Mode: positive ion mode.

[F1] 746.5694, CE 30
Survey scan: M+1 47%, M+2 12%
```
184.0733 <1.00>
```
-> [M+H]+ of PC 33:1, C41H80NO8P. Confidence 0.96. It comes off at 12.3 min.
Peaks: m/z 184.0733 C5H15NO4P+

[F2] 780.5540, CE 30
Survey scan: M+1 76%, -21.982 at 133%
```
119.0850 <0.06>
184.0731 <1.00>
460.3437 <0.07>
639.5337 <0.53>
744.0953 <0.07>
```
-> Ion formula C44H79NO8P+; adduct and structure open. Likely class: Glycerophospholipids. Confidence 0.98. It comes off at 12.3 min.
Peaks: m/z 119.0850 C9H11+ | m/z 184.0731 C5H15NO4P+ | m/z 639.5337 C42H71O4+

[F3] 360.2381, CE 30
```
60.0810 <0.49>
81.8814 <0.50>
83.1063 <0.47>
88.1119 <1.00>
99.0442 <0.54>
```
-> Ion formula C18H34NO6+; adduct and structure open. This ion alone may not settle the call. Confidence 0.94. It comes off at 12.2 min.
Peaks: m/z 60.0810 C3H10N+ | m/z 88.1119 C5H14N+ | m/z 99.0442 C5H7O2+

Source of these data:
Acquired on: Thermo Orbitrap ID-X Tribrid
Study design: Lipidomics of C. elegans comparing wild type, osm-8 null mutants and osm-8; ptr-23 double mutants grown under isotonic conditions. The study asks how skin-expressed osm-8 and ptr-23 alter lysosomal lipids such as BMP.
Run type: pooled QC
Method: positive mode lipidomics, C18
Run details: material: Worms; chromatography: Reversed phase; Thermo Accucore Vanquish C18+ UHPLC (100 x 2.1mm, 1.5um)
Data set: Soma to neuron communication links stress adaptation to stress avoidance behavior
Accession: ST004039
